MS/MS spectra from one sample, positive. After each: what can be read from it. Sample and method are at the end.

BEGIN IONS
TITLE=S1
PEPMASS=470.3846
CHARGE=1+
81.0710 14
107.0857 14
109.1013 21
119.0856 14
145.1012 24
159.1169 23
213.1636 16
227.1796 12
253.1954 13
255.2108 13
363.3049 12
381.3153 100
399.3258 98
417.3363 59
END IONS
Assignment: C27H52NO5+; most likely C27H48O5 as [M+NH4]+. No structure assigned. Class: Steroids and steroid derivatives. Observed at 5.2 min.
Peaks:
107.0857 = C8H11+
109.1013 = C8H13+
119.0856 = C9H11+
145.1012 = C11H13+
159.1169 = C12H15+
213.1636 = C16H21+
227.1796 = C17H23+
253.1954 = C19H25+
255.2108 = C19H27+
381.3153 = C27H41O+ (loss of H11NO4)
399.3258 = C27H43O2+ (loss of H9NO3)
417.3363 = C27H45O3+ (loss of 2 H2O + NH3)
Candidates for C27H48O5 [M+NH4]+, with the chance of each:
5beta-Bufol, CC(CCCC(C)(O)CO)C1CCC2C3C(O)CC4CC(O)CCC4(C)C3CC(O)C12C, p=14%
5b-Cholestane-3a,7a,12a,24,25-pentol, CC(CCC(O)C(C)(C)O)C1CCC2C3C(O)CC4CC(O)CCC4(C)C3CC(O)C12C, p=8%
5b-Cholestane-3a,7a,12a,23R,25-pentol, CC(CC(O)CC(C)(C)O)C1CCC2C3C(O)CC4CC(O)CCC4(C)C3CC(O)C12C, p=5%
5beta-cholestane-3alpha,7alpha,12alpha,24,26-pentol, CC(CO)C(O)CCC(C)C1CCC2C3C(O)CC4CC(O)CCC4(C)C3CC(O)C12C, p=4%
none of these, p=69%

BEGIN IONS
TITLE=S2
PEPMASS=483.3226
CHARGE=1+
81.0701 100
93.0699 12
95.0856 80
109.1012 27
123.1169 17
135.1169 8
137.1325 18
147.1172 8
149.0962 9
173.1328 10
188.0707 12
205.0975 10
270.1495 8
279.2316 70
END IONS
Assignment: The ion is C29H43N2O4+. Observed at 5.3 min.
Peaks:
81.0701 = C6H9+
93.0699 = C7H9+
95.0856 = C7H11+
109.1012 = C8H13+
123.1169 = C9H15+
137.1325 = C10H17+
147.1172 = C11H15+
149.0962 = C10H13O+
173.1328 = C13H17+
188.0707 = C11H10NO2+
205.0975 = C11H13N2O2+
270.1495 = C17H20NO2+
279.2316 = C18H31O2+

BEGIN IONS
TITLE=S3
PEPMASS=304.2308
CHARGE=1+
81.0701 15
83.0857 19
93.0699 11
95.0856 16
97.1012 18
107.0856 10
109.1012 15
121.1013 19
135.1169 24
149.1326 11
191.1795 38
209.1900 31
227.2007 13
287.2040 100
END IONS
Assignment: The ion is C16H34NO2S+. Observed at 5.1 min.
Peaks:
81.0701 = C6H9+
83.0857 = C6H11+
93.0699 = C7H9+
95.0856 = C7H11+
97.1012 = C7H13+
107.0856 = C8H11+
109.1012 = C8H13+
149.1326 = C11H17+
191.1795 = C14H23+
209.1900 = C14H25O+ (loss of C2H9NOS)
227.2007 = C14H27O2+ (loss of C2H7NS)
287.2040 = C16H31O2S+ (loss of NH3)

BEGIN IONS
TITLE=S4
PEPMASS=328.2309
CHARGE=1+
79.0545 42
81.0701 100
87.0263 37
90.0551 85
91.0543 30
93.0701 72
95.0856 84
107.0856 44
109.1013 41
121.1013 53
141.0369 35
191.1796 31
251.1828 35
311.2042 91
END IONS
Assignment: The ion is C18H34NO2S+. Observed at 5.1 min.
Peaks:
79.0545 = C6H7+
81.0701 = C6H9+
87.0263 = C4H7S+
90.0551 = C3H8NO2+
91.0543 = C7H7+
93.0701 = C7H9+
95.0856 = C7H11+
107.0856 = C8H11+
109.1013 = C8H13+
141.0369 = C7H9OS+
191.1796 = C14H23+
251.1828 = C16H27S+ (loss of C2H7NO2)
311.2042 = C18H31O2S+ (loss of NH3)

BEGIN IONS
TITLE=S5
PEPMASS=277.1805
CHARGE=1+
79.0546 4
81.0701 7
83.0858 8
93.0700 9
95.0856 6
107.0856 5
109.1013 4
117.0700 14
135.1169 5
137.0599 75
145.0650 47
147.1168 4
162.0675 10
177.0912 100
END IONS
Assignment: [M+H-H2O]+, C17H26O4, CCCCCC(O)CC(=O)CCc1ccc(O)c(OC)c1, 6-Gingerol [level 2]. Belongs to Benzenoids / Phenols. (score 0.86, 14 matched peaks). Observed at 5.0 min.
Peaks:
83.0858 = C6H11+
117.0700 = C9H9+
137.0599 = C8H9O2+
145.0650 = C10H9O+
162.0675 = C10H10O2+•
177.0912 = C11H13O2+

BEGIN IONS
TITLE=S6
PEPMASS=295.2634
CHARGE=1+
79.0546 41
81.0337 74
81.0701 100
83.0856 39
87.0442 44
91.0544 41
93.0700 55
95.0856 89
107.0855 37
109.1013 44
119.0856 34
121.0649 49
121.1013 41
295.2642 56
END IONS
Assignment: The ion is C19H35O2+. Observed at 5.3 min.
Peaks:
79.0546 = C6H7+
81.0337 = C5H5O+
81.0701 = C6H9+
83.0856 = C6H11+
87.0442 = C4H7O2+
91.0544 = C7H7+
93.0700 = C7H9+
95.0856 = C7H11+
107.0855 = C8H11+
109.1013 = C8H13+
119.0856 = C9H11+
121.0649 = C8H9O+
295.2642 = C19H35O2+ precursor

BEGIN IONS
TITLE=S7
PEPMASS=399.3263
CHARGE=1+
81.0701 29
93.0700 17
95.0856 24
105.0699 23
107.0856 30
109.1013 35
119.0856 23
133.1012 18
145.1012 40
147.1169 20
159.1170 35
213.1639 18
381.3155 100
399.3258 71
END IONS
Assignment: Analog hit: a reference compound | CC(C)CCCC(C)C1CCC2C3CC4OC45CC(O)CCC5(C)C3CCC12C | [M+H]+ | delta -4.0313 | -H4. Ion C27H43O2+, neutral C27H42O2. Most simply four fewer hydrogens (two more double bonds or rings), position undetermined. The formula is firmer than the structure. May be an in-source fragment of S1. Observed at 5.2 min.
Peaks:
81.0701 = C6H9+
93.0700 = C7H9+
95.0856 = C7H11+
105.0699 = C8H9+
107.0856 = C8H11+
109.1013 = C8H13+
119.0856 = C9H11+
133.1012 = C10H13+
145.1012 = C11H13+
147.1169 = C11H15+
159.1170 = C12H15+
213.1639 = C16H21+
381.3155 = C27H41O+ (loss of H2O)
399.3258 = C27H43O2+ precursor

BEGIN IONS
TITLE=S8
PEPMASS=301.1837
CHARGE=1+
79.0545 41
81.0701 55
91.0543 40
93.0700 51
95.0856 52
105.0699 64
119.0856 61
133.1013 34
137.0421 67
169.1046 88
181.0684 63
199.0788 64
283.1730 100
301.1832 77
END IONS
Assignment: Precursor ion composition C16H29O3S+; no structure assigned. Observed at 5.3 min.
Peaks:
79.0545 = C6H7+
81.0701 = C6H9+
91.0543 = C7H7+
93.0700 = C7H9+
95.0856 = C7H11+
105.0699 = C8H9+
119.0856 = C9H11+
133.1013 = C10H13+
137.0421 = C8H9S+
169.1046 = C10H17S+
199.0788 = C10H15O2S+
283.1730 = C16H27O2S+ (loss of H2O)
301.1832 = C16H29O3S+ precursor

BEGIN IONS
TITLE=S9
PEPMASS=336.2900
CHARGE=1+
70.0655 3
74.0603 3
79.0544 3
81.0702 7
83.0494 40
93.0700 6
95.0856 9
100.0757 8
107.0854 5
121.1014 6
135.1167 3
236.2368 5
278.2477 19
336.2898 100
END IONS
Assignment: The ion is C21H38NO2+. Observed at 5.3 min.
Peaks:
70.0655 = C4H8N+
74.0603 = C3H8NO+
79.0544 = C6H7+
81.0702 = C6H9+
83.0494 = C5H7O+
93.0700 = C7H9+
95.0856 = C7H11+
100.0757 = C5H10NO+
107.0854 = C8H11+
236.2368 = C16H30N+
278.2477 = C18H32NO+ (loss of C3H6O)
336.2898 = C21H38NO2+ precursor

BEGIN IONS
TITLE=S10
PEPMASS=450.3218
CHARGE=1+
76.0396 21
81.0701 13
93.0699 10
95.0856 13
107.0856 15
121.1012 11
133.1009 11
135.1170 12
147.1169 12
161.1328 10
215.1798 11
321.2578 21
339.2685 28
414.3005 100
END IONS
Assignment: [M+H]+ of C26H43NO5: Glycoursodeoxycholic acid, CC(CCC(=O)NCC(=O)O)C1CCC2C3C(O)CC4CC(O)CCC4(C)C3CCC12C, or an isomer much like it. Class: Steroids and steroid derivatives. Observed at 5.2 min.
Peaks:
76.0396 = C2H6NO2+
81.0701 = C6H9+
93.0699 = C7H9+
95.0856 = C7H11+
107.0856 = C8H11+
133.1009 = C10H13+
147.1169 = C11H15+
161.1328 = C12H17+
215.1798 = C16H23+
321.2578 = C24H33+
339.2685 = C24H35O+
414.3005 = C26H40NO3+ (loss of 2 H2O)
Candidates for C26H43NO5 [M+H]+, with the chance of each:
glycodeoxycholic acid, CC(CCC(=O)NCC(=O)O)C1CCC2C3CCC4CC(O)CCC4(C)C3CC(O)C12C, p=30%
Glycoursodeoxycholic acid, CC(CCC(=O)NCC(=O)O)C1CCC2C3C(O)CC4CC(O)CCC4(C)C3CCC12C, p=11%
none of these, p=59%

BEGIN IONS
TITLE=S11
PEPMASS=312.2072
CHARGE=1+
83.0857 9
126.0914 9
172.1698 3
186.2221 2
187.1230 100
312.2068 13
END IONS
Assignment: The ion is C19H26N3O+. Observed at 5.2 min.
Peaks:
83.0857 = C6H11+
126.0914 = C7H12NO+
187.1230 = C12H15N2+
312.2068 = C19H26N3O+ precursor

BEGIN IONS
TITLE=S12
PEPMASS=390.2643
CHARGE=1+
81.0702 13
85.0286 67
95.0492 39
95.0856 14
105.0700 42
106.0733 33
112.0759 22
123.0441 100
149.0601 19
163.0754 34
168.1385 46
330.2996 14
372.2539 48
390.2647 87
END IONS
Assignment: C23H36NO4+; most likely C23H35NO4 as [M+H]+. No structure assigned. Class: Phenols. Observed at 5.1 min.
Peaks:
81.0702 = C6H9+
85.0286 = C4H5O2+
95.0492 = C6H7O+
95.0856 = C7H11+
105.0700 = C8H9+
112.0759 = C6H10NO+
123.0441 = C7H7O2+
149.0601 = C9H9O2+
163.0754 = C10H11O2+
168.1385 = C10H18NO+
372.2539 = C23H34NO3+ (loss of H2O)
390.2647 = C23H36NO4+ precursor

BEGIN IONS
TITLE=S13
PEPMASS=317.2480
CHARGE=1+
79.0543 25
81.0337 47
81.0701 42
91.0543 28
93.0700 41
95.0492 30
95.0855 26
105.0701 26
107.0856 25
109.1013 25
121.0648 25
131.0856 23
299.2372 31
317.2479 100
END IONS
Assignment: The ion is C21H33O2+. Observed at 5.1 min.
Peaks:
79.0543 = C6H7+
81.0337 = C5H5O+
81.0701 = C6H9+
91.0543 = C7H7+
93.0700 = C7H9+
95.0492 = C6H7O+
95.0855 = C7H11+
105.0701 = C8H9+
107.0856 = C8H11+
109.1013 = C8H13+
121.0648 = C8H9O+
131.0856 = C10H11+
299.2372 = C21H31O+ (loss of H2O)
317.2479 = C21H33O2+ precursor
Candidates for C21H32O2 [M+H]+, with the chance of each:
CCCCCC(=O)C=CC=CCCCCCCCc1ccco1 (in silico), p=11%
none of these, p=89%

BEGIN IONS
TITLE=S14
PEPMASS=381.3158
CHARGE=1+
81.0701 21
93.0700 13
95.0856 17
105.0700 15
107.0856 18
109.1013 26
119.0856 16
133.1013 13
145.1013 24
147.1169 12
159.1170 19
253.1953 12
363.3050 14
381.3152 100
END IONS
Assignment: The ion is C27H41O+. Class: Steroids and steroid derivatives. Possibly formed in the source. Observed at 5.2 min.
Peaks:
81.0701 = C6H9+
93.0700 = C7H9+
95.0856 = C7H11+
105.0700 = C8H9+
107.0856 = C8H11+
109.1013 = C8H13+
119.0856 = C9H11+
133.1013 = C10H13+
145.1013 = C11H13+
147.1169 = C11H15+
159.1170 = C12H15+
253.1953 = C19H25+
363.3050 = C27H39+ (loss of H2O)
381.3152 = C27H41O+ precursor

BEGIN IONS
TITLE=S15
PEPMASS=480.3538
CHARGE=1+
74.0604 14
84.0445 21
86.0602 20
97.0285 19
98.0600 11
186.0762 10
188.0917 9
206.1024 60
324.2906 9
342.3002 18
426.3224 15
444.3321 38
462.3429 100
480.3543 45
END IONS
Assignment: C24H50NO8+; most likely C24H49NO8 as [M+H]+. No structure assigned. Observed at 5.1 min.
Peaks:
74.0604 = C3H8NO+
84.0445 = C4H6NO+
86.0602 = C4H8NO+
97.0285 = C5H5O2+
98.0600 = C5H8NO+
186.0762 = C8H12NO4+
188.0917 = C8H14NO4+
206.1024 = C8H16NO5+
342.3002 = C20H40NO3+
426.3224 = C24H44NO5+ (loss of 3 H2O)
444.3321 = C24H46NO6+ (loss of 2 H2O)
462.3429 = C24H48NO7+ (loss of H2O)
480.3543 = C24H50NO8+ precursor

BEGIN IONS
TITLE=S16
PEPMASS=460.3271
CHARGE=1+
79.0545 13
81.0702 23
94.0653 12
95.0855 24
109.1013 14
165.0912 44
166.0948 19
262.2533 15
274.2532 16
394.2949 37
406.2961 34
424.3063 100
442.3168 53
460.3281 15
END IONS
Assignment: The ion is C24H46NO7+. Observed at 5.0 min.
Peaks:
79.0545 = C6H7+
81.0702 = C6H9+
94.0653 = C6H8N+
95.0855 = C7H11+
109.1013 = C8H13+
165.0912 = C10H13O2+
262.2533 = C18H32N+
394.2949 = C23H40NO4+ (loss of CH6O3)
406.2961 = C24H40NO4+ (loss of 3 H2O)
424.3063 = C24H42NO5+ (loss of 2 H2O)
442.3168 = C24H44NO6+ (loss of H2O)
460.3281 = C24H46NO7+ precursor

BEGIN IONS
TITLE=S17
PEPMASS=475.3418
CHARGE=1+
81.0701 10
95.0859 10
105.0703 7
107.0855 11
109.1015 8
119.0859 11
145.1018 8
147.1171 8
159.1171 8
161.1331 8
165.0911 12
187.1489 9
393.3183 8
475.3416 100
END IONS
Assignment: The ion is C29H47O5+. Observed at 5.0 min.
Peaks:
81.0701 = C6H9+
95.0859 = C7H11+
105.0703 = C8H9+
107.0855 = C8H11+
109.1015 = C8H13+
119.0859 = C9H11+
145.1018 = C11H13+
147.1171 = C11H15+
159.1171 = C12H15+
161.1331 = C12H17+
165.0911 = C10H13O2+
187.1489 = C14H19+
475.3416 = C29H47O5+ precursor

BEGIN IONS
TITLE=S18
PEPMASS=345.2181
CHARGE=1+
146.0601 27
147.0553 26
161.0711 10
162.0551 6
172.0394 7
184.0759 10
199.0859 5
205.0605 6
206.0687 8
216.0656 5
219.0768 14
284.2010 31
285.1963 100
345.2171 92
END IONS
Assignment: C20H29N2O3+; most likely C20H28N2O3 as [M+H]+. No structure assigned. Observed at 5.0 min.
Peaks:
146.0601 = C9H8NO+
147.0553 = C8H7N2O+
161.0711 = C9H9N2O+
162.0551 = C9H8NO2+
172.0394 = C10H6NO2+
184.0759 = C12H10NO+
199.0859 = C12H11N2O+
205.0605 = C10H9N2O3+
216.0656 = C12H10NO3+
219.0768 = C11H11N2O3+
284.2010 = C19H26NO+ (loss of CH3NO2)
285.1963 = C18H25N2O+ (loss of C2H4O2)
345.2171 = C20H29N2O3+ precursor

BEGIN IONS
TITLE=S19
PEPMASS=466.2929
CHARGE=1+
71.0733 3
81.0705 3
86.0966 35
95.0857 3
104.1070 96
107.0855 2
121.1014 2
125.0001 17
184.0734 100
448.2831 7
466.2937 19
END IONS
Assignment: Lipid: LPC 14:1 (C22H44NO7P, [M+H]+). Observed at 5.2 min.
Peaks:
86.0966 = C5H12N+
104.1070 = C5H14NO+
125.0001 = C2H6O4P+
184.0734 = C5H15NO4P+
448.2831 = C22H43NO6P+ (loss of H2O)
466.2937 = C22H45NO7P+ precursor

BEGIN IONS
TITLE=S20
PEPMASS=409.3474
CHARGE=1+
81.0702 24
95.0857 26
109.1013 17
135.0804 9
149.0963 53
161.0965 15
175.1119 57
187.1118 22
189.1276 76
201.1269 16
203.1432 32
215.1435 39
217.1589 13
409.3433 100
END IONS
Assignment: Ion formula probably C29H45O+. Class: Prenol lipids. Observed at 5.3 min.
Peaks:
81.0702 = C6H9+
95.0857 = C7H11+
109.1013 = C8H13+
135.0804 = C9H11O+
149.0963 = C10H13O+
161.0965 = C11H13O+
175.1119 = C12H15O+
187.1118 = C13H15O+
189.1276 = C13H17O+
201.1269 = C14H17O+
203.1432 = C14H19O+
215.1435 = C15H19O+
217.1589 = C15H21O+
409.3433 = C29H45O+ precursor

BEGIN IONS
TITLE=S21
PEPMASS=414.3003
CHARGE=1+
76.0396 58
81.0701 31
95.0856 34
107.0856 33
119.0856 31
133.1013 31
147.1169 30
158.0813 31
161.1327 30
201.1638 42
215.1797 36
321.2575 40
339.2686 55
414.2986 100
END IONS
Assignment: The ion is C26H40NO3+. Class: Steroids and steroid derivatives. Observed at 5.1 min.
Peaks:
76.0396 = C2H6NO2+
81.0701 = C6H9+
95.0856 = C7H11+
107.0856 = C8H11+
119.0856 = C9H11+
133.1013 = C10H13+
147.1169 = C11H15+
158.0813 = C7H12NO3+
161.1327 = C12H17+
201.1638 = C15H21+
215.1797 = C16H23+
321.2575 = C24H33+ (loss of C2H7NO3)
339.2686 = C24H35O+ (loss of C2H5NO2)
414.2986 = C26H40NO3+ precursor

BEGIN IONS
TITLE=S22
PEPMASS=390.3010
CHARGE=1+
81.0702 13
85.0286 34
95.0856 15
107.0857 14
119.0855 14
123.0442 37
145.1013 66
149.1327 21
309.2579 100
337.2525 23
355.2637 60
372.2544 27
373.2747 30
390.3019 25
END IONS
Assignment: The ion is C24H40NO3+. Class: Steroids and steroid derivatives. Observed at 5.0 min.
Peaks:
81.0702 = C6H9+
85.0286 = C4H5O2+
95.0856 = C7H11+
107.0857 = C8H11+
119.0855 = C9H11+
123.0442 = C7H7O2+
145.1013 = C11H13+
149.1327 = C11H17+
309.2579 = C23H33+ (loss of CH7NO3)
337.2525 = C24H33O+ (loss of 2 H2O + NH3)
355.2637 = C24H35O2+ (loss of H2O + NH3)
373.2747 = C24H37O3+ (loss of NH3)
390.3019 = C24H40NO3+ precursor
Candidates, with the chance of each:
CC(CCC(=O)O)C1CCC2C3=CCC4CCCCC4(C)C3CC(=O)C21C as [M+NH4]+ (in silico), p=7%
CC(CCC(=O)O)C1CCC2C3CCC4CC(N)CCC4(C)C3CC(=O)C12C as [M+H]+ (in silico), p=3%
none of these, p=90%

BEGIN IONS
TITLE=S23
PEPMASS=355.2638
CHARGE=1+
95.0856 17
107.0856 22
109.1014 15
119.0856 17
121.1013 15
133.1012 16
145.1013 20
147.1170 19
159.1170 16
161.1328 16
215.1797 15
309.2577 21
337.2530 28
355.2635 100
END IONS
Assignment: The ion is C24H35O2+. Class: Steroids and steroid derivatives. Observed at 5.3 min.
Peaks:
95.0856 = C7H11+
107.0856 = C8H11+
109.1014 = C8H13+
119.0856 = C9H11+
133.1012 = C10H13+
145.1013 = C11H13+
147.1170 = C11H15+
159.1170 = C12H15+
161.1328 = C12H17+
215.1797 = C16H23+
309.2577 = C23H33+ (loss of CH2O2)
337.2530 = C24H33O+ (loss of H2O)
355.2635 = C24H35O2+ precursor

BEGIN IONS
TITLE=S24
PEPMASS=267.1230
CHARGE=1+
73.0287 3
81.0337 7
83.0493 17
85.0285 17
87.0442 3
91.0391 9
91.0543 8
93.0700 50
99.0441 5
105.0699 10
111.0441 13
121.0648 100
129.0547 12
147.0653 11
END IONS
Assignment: The ion is C14H19O5+. Observed at 5.1 min.
Peaks:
81.0337 = C5H5O+
83.0493 = C5H7O+
85.0285 = C4H5O2+
91.0391 = C3H7O3+
91.0543 = C7H7+
93.0700 = C7H9+
99.0441 = C5H7O2+
105.0699 = C8H9+
111.0441 = C6H7O2+
121.0648 = C8H9O+
129.0547 = C6H9O3+
147.0653 = C6H11O4+

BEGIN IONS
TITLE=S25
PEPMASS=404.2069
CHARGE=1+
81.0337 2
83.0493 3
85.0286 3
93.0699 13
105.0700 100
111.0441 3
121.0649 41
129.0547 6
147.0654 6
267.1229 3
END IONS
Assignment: C22H30NO6+; most likely C22H26O6 as [M+NH4]+. No structure assigned. Observed at 5.1 min.
Peaks:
93.0699 = C7H9+
105.0700 = C8H9+
121.0649 = C8H9O+
129.0547 = C6H9O3+
147.0654 = C6H11O4+
Candidates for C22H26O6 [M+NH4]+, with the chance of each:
Cc1ccc(C2OC3COC(c4ccc(C)cc4)OC3C(C(O)CO)O2)cc1, p=29%
Cc1ccc(C2OCC(C(O)C(O)C3COC(c4ccc(C)cc4)O3)O2)cc1, p=9%
Cc1ccccc1C1OC2COC(c3ccccc3C)OC2C(C(O)CO)O1, p=4%
Cc1ccc(C2OCC(C3OC(c4ccc(C)cc4)OC3C(O)CO)O2)cc1, p=3%
none of these, p=55%

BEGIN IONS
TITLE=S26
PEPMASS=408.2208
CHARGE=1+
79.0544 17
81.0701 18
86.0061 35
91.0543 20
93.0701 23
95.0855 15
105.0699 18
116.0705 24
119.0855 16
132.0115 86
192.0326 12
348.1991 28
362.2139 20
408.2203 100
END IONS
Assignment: C22H34NO4S+; most likely C22H33NO4S as [M+H]+. No structure assigned. Observed at 5.1 min.
Peaks:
79.0544 = C6H7+
81.0701 = C6H9+
86.0061 = C3H4NS+
91.0543 = C7H7+
93.0701 = C7H9+
95.0855 = C7H11+
105.0699 = C8H9+
116.0705 = C5H10NO2+
119.0855 = C9H11+
132.0115 = C4H6NO2S+
192.0326 = C6H10NO4S+
348.1991 = C20H30NO2S+ (loss of C2H4O2)
362.2139 = C21H32NO2S+ (loss of CH2O2)
408.2203 = C22H34NO4S+ precursor

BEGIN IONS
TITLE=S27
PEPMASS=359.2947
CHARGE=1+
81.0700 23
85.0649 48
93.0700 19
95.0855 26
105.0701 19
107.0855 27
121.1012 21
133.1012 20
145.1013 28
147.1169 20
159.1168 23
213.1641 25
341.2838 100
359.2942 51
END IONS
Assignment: The ion is C24H39O2+. Class: Steroids and steroid derivatives. Observed at 5.2 min.
Peaks:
81.0700 = C6H9+
85.0649 = C5H9O+
93.0700 = C7H9+
95.0855 = C7H11+
105.0701 = C8H9+
107.0855 = C8H11+
133.1012 = C10H13+
145.1013 = C11H13+
147.1169 = C11H15+
159.1168 = C12H15+
213.1641 = C16H21+
341.2838 = C24H37O+ (loss of H2O)
359.2942 = C24H39O2+ precursor

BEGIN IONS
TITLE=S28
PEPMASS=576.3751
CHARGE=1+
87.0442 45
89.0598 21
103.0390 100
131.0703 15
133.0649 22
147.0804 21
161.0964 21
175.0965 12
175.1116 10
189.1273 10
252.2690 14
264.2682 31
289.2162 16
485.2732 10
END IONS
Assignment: The ion is C29H54NO10+. Observed at 5.3 min.
Peaks:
87.0442 = C4H7O2+
89.0598 = C4H9O2+
103.0390 = C4H7O3+
131.0703 = C6H11O3+
133.0649 = C9H9O+
147.0804 = C10H11O+
161.0964 = C11H13O+
175.0965 = C8H15O4+
175.1116 = C12H15O+
189.1273 = C13H17O+
252.2690 = C17H34N+
264.2682 = C18H34N+
289.2162 = C19H29O2+

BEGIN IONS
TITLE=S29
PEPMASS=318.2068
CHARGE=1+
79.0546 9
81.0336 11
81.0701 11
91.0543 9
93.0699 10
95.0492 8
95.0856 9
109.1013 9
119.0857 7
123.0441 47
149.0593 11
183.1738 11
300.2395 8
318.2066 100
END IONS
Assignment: The ion is C19H28NO3+. Observed at 5.1 min.
Peaks:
79.0546 = C6H7+
81.0336 = C5H5O+
81.0701 = C6H9+
91.0543 = C7H7+
93.0699 = C7H9+
95.0492 = C6H7O+
95.0856 = C7H11+
109.1013 = C8H13+
119.0857 = C9H11+
123.0441 = C7H7O2+
149.0593 = C9H9O2+
183.1738 = C12H23O+
318.2066 = C19H28NO3+ precursor

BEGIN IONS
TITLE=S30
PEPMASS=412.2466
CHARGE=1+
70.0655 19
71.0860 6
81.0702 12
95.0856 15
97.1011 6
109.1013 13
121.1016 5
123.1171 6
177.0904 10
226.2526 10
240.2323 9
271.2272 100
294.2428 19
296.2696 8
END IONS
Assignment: lysophosphatidylethanolamine; LPE 13:0; C18H38NO7P; [M+H]+. Observed at 5.0 min.
Peaks:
70.0655 = C4H8N+
71.0860 = C5H11+
81.0702 = C6H9+
95.0856 = C7H11+
97.1011 = C7H13+
109.1013 = C8H13+
123.1171 = C9H15+
177.0904 = C11H13O2+
226.2526 = C15H32N+
240.2323 = C15H30NO+
271.2272 = C16H31O3+

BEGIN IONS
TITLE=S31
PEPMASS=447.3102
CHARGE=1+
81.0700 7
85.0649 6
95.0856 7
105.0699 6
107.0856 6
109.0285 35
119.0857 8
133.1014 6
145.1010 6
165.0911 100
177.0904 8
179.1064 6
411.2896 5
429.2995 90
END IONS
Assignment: The ion is C27H43O5+. Observed at 5.1 min.
Peaks:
81.0700 = C6H9+
85.0649 = C5H9O+
95.0856 = C7H11+
105.0699 = C8H9+
107.0856 = C8H11+
109.0285 = C6H5O2+
119.0857 = C9H11+
133.1014 = C10H13+
145.1010 = C11H13+
165.0911 = C10H13O2+
177.0904 = C11H13O2+
179.1064 = C11H15O2+
411.2896 = C27H39O3+ (loss of 2 H2O)
429.2995 = C27H41O4+ (loss of H2O)

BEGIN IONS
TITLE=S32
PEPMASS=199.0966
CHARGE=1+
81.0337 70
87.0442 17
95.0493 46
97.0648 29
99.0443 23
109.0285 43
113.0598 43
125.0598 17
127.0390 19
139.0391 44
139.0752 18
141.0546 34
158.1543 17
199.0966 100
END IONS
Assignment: C10H15O4+; most likely C10H14O4 as [M+H]+. No structure assigned. Observed at 5.2 min.
Peaks:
81.0337 = C5H5O+
87.0442 = C4H7O2+
95.0493 = C6H7O+
97.0648 = C6H9O+
99.0443 = C5H7O2+
109.0285 = C6H5O2+ (loss of C4H10O2)
113.0598 = C6H9O2+ (loss of C4H6O2)
125.0598 = C7H9O2+ (loss of C3H6O2)
127.0390 = C6H7O3+ (loss of C4H8O)
139.0391 = C7H7O3+ (loss of C3H8O)
139.0752 = C8H11O2+ (loss of C2H4O2)
141.0546 = C7H9O3+ (loss of C3H6O)
199.0966 = C10H15O4+ precursor
Candidates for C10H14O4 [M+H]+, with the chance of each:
2-[5-(methoxymethyl)furan-2-yl]-1,3-dioxane, COCc1ccc(C2OCCCO2)o1, p=19%
none of these, p=81%

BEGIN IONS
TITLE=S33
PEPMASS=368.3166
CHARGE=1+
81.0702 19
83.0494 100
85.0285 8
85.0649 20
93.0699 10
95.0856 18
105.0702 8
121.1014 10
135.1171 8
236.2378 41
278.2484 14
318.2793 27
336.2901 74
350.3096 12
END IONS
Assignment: C22H42NO3+; most likely C22H41NO3 as [M+H]+. No structure assigned. Observed at 5.3 min.
Peaks:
81.0702 = C6H9+
83.0494 = C5H7O+
85.0285 = C4H5O2+
85.0649 = C5H9O+
93.0699 = C7H9+
95.0856 = C7H11+
105.0702 = C8H9+
236.2378 = C16H30N+
278.2484 = C18H32NO+ (loss of C4H10O2)
318.2793 = C21H36NO+ (loss of CH6O2)
336.2901 = C21H38NO2+ (loss of CH4O)

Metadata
Listed for the study as a whole: Homo sapiens, Solanum lycopersicum
Acquired on: Q Exactive
Material: mixture of extracts
Group: mixture percent fecal 1_fecal 2_tomato_serum: 50_50_0_0
Extract: 70/30 methanol/water, SPE
Method: C18-polar chromatography, positive mode, Q Exactive
Study: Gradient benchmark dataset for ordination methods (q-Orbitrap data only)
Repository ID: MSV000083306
